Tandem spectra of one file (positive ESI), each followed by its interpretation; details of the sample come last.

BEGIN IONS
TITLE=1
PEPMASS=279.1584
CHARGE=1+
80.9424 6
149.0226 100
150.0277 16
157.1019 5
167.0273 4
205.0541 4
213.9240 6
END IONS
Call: Likely formula C16H22O4 ([M+H]+, ion C16H23O4+). Likely class: Benzene and substituted derivatives. Retention 300 s.
Assigned peaks: m/z 149.0226 C8H5O3+ | m/z 157.1019 C12H13+
Possible structures for C16H22O4 [M+H]+ (probability): 0.07 Dibutyl phthalate, CCCCOC(=O)c1ccccc1C(=O)OCCCC | 0.04 Diisobutyl phthalate, CC(C)COC(=O)c1ccccc1C(=O)OCC(C)C | 0.89 something else

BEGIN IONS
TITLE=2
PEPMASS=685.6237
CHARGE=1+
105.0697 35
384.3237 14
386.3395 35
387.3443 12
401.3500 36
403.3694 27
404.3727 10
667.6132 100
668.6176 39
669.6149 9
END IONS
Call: Likely formula C44H80N2O3 ([M+H]+, ion C44H81N2O3+). Likely class: Fatty Acyls. Retention 503 s.
Assigned peaks: m/z 105.0697 C8H9+ | m/z 384.3237 C26H42NO+ | m/z 386.3395 C26H44NO+ | m/z 401.3500 C26H45N2O+ | m/z 403.3694 C26H47N2O+ | m/z 667.6132 C44H79N2O2+ (H2O lost)

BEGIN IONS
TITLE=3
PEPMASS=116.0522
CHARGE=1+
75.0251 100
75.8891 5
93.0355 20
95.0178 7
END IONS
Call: The ion is C5H10NS+. Retention 39 s.
Assigned peaks: m/z 75.0251 C3H7S+ (C2H3N lost)

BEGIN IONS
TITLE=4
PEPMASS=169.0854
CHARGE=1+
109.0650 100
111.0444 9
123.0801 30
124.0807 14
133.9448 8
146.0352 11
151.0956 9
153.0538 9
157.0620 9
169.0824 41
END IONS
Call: Likely formula C9H12O3 ([M+H]+, ion C9H13O3+). Retention 40 s.
Assigned peaks: m/z 109.0650 C7H9O+ (C2H4O2 lost) | m/z 111.0444 C6H7O2+ (C3H6O lost) | m/z 123.0801 C8H11O+ (CH2O2 lost) | m/z 153.0538 C8H9O3+ (CH4 lost)

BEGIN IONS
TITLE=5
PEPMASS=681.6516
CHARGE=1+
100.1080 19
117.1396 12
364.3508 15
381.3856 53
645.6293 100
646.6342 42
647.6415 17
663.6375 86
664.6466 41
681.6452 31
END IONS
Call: Likely formula C42H84N2O4 ([M+H]+, ion C42H85N2O4+). Retention 457 s.
Assigned peaks: m/z 381.3856 C24H49N2O+ | m/z 645.6293 C42H81N2O2+ (2 H2O lost) | m/z 663.6375 C42H83N2O3+ (H2O lost) | m/z 681.6452 C42H85N2O4+ precursor
Possible structures for C42H84N2O4 [M+H]+ (probability): 0.51 CCCCCCC(O)CCCCCCCCCCC(=O)NCCCCCCNC(=O)CCCCCCCCCCC(O)CCCCCC | 0.04 CCCCCCCCC(O)CCCCCCCCC(=O)NCCCCCCNC(=O)CCCCCCCCC(O)CCCCCCCC | 0.45 something else

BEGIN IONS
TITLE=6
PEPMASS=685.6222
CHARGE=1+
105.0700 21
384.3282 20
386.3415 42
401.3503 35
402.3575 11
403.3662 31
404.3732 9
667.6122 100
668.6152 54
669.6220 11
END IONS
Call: Likely formula C44H80N2O3 ([M+H]+, ion C44H81N2O3+). Likely class: Fatty Acyls. Retention 542 s.
Assigned peaks: m/z 105.0700 C8H9+ | m/z 386.3415 C26H44NO+ | m/z 401.3503 C26H45N2O+ | m/z 402.3575 C26H46N2O+• | m/z 403.3662 C26H47N2O+ | m/z 667.6122 C44H79N2O2+ (H2O lost) | m/z 668.6152 C44H80N2O2+•

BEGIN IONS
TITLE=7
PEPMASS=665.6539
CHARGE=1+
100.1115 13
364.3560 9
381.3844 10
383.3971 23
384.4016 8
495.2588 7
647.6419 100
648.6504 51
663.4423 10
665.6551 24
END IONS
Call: Likely formula C42H84N2O3 ([M+H]+, ion C42H85N2O3+). Retention 560 s.
Assigned peaks: m/z 100.1115 C6H14N+ | m/z 364.3560 C24H46NO+ | m/z 381.3844 C24H49N2O+ | m/z 383.3971 C24H51N2O+ | m/z 647.6419 C42H83N2O2+ (H2O lost) | m/z 665.6551 C42H85N2O3+ precursor
Possible structures for C42H84N2O3 [M+H]+ (probability): 0.19 CCCCCCCCCCCCCCCCCC(=O)NCCCCCCNC(=O)CCCCCCCCCCC(O)CCCCCC (in silico) | 0.81 something else

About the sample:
Mass spectrometer: maXis
Sample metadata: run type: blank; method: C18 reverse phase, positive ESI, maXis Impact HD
Dataset: HMP cultures full set
